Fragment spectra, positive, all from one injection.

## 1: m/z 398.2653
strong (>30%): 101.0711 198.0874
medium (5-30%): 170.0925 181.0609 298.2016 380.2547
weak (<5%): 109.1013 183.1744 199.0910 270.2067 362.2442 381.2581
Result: Composition C20H36N3O5+; not identified further. Confidence 0.99. Elutes at 6.1 min.
Annotated peaks: m/z 101.0711 C4H9N2O+ | m/z 170.0925 C7H12N3O2+ | m/z 181.0609 C8H9N2O3+ | m/z 198.0874 C8H12N3O3+ | m/z 298.2016 C16H28NO4+ (loss of C4H8N2O) | m/z 362.2442 C20H32N3O3+ (loss of 2 H2O) | m/z 380.2547 C20H34N3O4+ (loss of H2O)

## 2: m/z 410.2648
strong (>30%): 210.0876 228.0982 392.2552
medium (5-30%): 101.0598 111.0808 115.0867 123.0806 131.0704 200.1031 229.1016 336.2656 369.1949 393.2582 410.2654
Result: Level 4: C21H35N3O5 | [M+H]+. Elutes at 5.9 min.
Annotated peaks: m/z 101.0598 C5H9O2+ | m/z 111.0808 C7H11O+ | m/z 115.0867 C5H11N2O+ | m/z 123.0806 C8H11O+ | m/z 131.0704 C6H11O3+ | m/z 200.1031 C8H14N3O3+ | m/z 210.0876 C9H12N3O3+ | m/z 228.0982 C9H14N3O4+ (loss of C12H22O) | m/z 336.2656 C19H34N3O2+ (loss of C2H2O3) | m/z 392.2552 C21H34N3O4+ (loss of H2O) | m/z 410.2654 precursor

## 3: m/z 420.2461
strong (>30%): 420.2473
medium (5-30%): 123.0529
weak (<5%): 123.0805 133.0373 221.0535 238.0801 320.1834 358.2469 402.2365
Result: Composition C20H35N3NaO5+; not identified further. Likely class: Carboxylic acids and derivatives. This ion alone may not settle the call. Confidence 0.96. Elutes at 6.1 min.
Annotated peaks: m/z 123.0529 C4H8N2NaO+ | m/z 123.0805 C8H11O+ | m/z 221.0535 C8H10N2NaO4+ (loss of C12H25NO) | m/z 238.0801 C8H13N3NaO4+ (loss of C12H22O) | m/z 320.1834 C16H27NNaO4+ (loss of C4H8N2O) | m/z 402.2365 C20H33N3NaO4+ (loss of H2O) | m/z 420.2473 precursor

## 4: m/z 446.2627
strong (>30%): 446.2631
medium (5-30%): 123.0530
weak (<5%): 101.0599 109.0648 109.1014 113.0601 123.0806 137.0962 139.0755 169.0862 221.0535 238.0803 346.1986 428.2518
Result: Ion C22H37N3NaO5+, likely [M+Na]+ of C22H37N3O5; structure open. Confidence 0.96. Elutes at 6.5 min.
Annotated peaks: m/z 101.0599 C5H9O2+ | m/z 109.0648 C7H9O+ | m/z 109.1014 C8H13+ | m/z 113.0601 C6H9O2+ | m/z 123.0530 C4H8N2NaO+ | m/z 123.0806 C8H11O+ | m/z 137.0962 C9H13O+ | m/z 139.0755 C8H11O2+ | m/z 169.0862 C9H13O3+ | m/z 221.0535 C8H10N2NaO4+ | m/z 238.0803 C8H13N3NaO4+ | m/z 346.1986 C18H29NNaO4+ (loss of C4H8N2O) | m/z 428.2518 C22H35N3NaO4+ (loss of H2O) | m/z 446.2631 precursor

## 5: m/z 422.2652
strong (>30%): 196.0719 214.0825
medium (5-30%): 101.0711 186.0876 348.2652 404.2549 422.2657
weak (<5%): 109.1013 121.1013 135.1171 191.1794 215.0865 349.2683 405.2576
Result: Composition C22H36N3O5+; not identified further. This ion alone may not settle the call. Confidence 0.95. Elutes at 6.2 min.
Annotated peaks: m/z 101.0711 C4H9N2O+ | m/z 121.1013 C9H13+ | m/z 186.0876 C7H12N3O3+ | m/z 191.1794 C14H23+ | m/z 196.0719 C8H10N3O3+ | m/z 214.0825 C8H12N3O4+ | m/z 348.2652 C20H34N3O2+ (loss of C2H2O3) | m/z 404.2549 C22H34N3O4+ (loss of H2O) | m/z 422.2657 precursor

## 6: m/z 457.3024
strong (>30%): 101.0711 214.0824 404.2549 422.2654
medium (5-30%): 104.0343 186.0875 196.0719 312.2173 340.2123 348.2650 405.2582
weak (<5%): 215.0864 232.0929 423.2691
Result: Ion C22H41N4O6+, likely [M+NH4]+ of C22H37N3O6; structure open. Likely class: Carboxylic acids and derivatives. Confidence 0.95. Elutes at 6.2 min.
Annotated peaks: m/z 101.0711 C4H9N2O+ | m/z 104.0343 C3H6NO3+ | m/z 186.0875 C7H12N3O3+ | m/z 196.0719 C8H10N3O3+ | m/z 214.0824 C8H12N3O4+ | m/z 232.0929 C8H14N3O5+ | m/z 312.2173 C17H30NO4+ (loss of C5H11N3O2) | m/z 340.2123 C18H30NO5+ (loss of C4H11N3O) | m/z 348.2650 C20H34N3O2+ (loss of C2H7NO4) | m/z 404.2549 C22H34N3O4+ (loss of 2 H2O + NH3) | m/z 422.2654 C22H36N3O5+ (loss of H2O + NH3)

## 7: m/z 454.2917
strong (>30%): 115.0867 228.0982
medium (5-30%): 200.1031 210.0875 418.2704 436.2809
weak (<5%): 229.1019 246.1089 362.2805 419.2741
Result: Composition C23H40N3O6+; not identified further. Confidence 0.96. Elutes at 6.4 min.
Annotated peaks: m/z 115.0867 C5H11N2O+ | m/z 200.1031 C8H14N3O3+ | m/z 210.0875 C9H12N3O3+ | m/z 228.0982 C9H14N3O4+ | m/z 362.2805 C21H36N3O2+ (loss of C2H4O4) | m/z 418.2704 C23H36N3O4+ (loss of 2 H2O) | m/z 436.2809 C23H38N3O5+ (loss of H2O)

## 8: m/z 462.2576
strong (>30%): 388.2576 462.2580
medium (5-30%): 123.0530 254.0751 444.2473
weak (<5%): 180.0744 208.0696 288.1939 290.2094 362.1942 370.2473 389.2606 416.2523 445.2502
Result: Ion C22H37N3NaO6+, likely [M+Na]+ of C22H37N3O6; structure open. Confidence 0.98. Elutes at 6.2 min.
Annotated peaks: m/z 123.0530 C4H8N2NaO+ | m/z 254.0751 C8H13N3NaO5+ | m/z 370.2473 C20H33N3NaO2+ (loss of C2H4O4) | m/z 388.2576 C20H35N3NaO3+ (loss of C2H2O3) | m/z 444.2473 C22H35N3NaO5+ (loss of H2O) | m/z 462.2580 precursor

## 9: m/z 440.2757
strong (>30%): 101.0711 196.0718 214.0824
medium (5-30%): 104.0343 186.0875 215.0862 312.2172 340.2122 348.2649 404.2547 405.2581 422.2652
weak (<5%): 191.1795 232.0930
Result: Composition C22H38N3O6+; not identified further. Confidence 0.97. Elutes at 6.2 min.
Annotated peaks: m/z 101.0711 C4H9N2O+ | m/z 104.0343 C3H6NO3+ | m/z 186.0875 C7H12N3O3+ | m/z 191.1795 C14H23+ | m/z 196.0718 C8H10N3O3+ | m/z 214.0824 C8H12N3O4+ | m/z 232.0930 C8H14N3O5+ | m/z 312.2172 C17H30NO4+ (loss of C5H8N2O2) | m/z 340.2122 C18H30NO5+ (loss of C4H8N2O) | m/z 348.2649 C20H34N3O2+ (loss of C2H4O4) | m/z 404.2547 C22H34N3O4+ (loss of 2 H2O) | m/z 422.2652 C22H36N3O5+ (loss of H2O)

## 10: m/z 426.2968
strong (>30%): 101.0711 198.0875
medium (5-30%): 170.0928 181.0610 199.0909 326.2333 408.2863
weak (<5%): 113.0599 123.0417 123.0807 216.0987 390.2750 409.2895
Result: Composition C22H40N3O5+; not identified further. Confidence 0.98. Elutes at 7.0 min.
Annotated peaks: m/z 101.0711 C4H9N2O+ | m/z 123.0807 C8H11O+ | m/z 170.0928 C7H12N3O2+ | m/z 181.0610 C8H9N2O3+ | m/z 198.0875 C8H12N3O3+ | m/z 326.2333 C18H32NO4+ (loss of C4H8N2O) | m/z 390.2750 C22H36N3O3+ (loss of 2 H2O) | m/z 408.2863 C22H38N3O4+ (loss of H2O)

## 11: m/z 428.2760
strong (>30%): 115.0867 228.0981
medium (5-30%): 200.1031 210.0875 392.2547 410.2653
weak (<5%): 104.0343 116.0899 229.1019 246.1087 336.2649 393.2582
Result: Formula only (level 4): C21H37N3O6, [M+H]+. Elutes at 5.9 min.
Annotated peaks: m/z 115.0867 C5H11N2O+ | m/z 200.1031 C8H14N3O3+ | m/z 210.0875 C9H12N3O3+ | m/z 228.0981 C9H14N3O4+ | m/z 336.2649 C19H34N3O2+ (loss of C2H4O4) | m/z 392.2547 C21H34N3O4+ (loss of 2 H2O) | m/z 410.2653 C21H36N3O5+ (loss of H2O)

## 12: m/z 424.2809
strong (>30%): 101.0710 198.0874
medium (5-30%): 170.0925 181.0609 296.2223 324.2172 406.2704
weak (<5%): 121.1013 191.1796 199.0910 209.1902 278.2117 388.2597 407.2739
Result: Composition C22H38N3O5+; not identified further. Confidence 0.93. Elutes at 6.5 min.
Annotated peaks: m/z 101.0710 C4H9N2O+ | m/z 170.0925 C7H12N3O2+ | m/z 181.0609 C8H9N2O3+ | m/z 198.0874 C8H12N3O3+ | m/z 296.2223 C17H30NO3+ (loss of C5H8N2O2) | m/z 324.2172 C18H30NO4+ (loss of C4H8N2O) | m/z 388.2597 C22H34N3O3+ (loss of 2 H2O) | m/z 406.2704 C22H36N3O4+ (loss of H2O)

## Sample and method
Organism: Pseudomonas sp. GV021
Instrument: Q Exactive
Preparation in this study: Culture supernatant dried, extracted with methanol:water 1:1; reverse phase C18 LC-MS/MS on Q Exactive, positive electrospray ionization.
Strain: Pseudomonas sp. GV021
Material: culture supernatant
Extract: methanol-water (1:1)
Medium: R2A
Method: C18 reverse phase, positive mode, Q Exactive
Project: Populus trees 153 microbial isolates
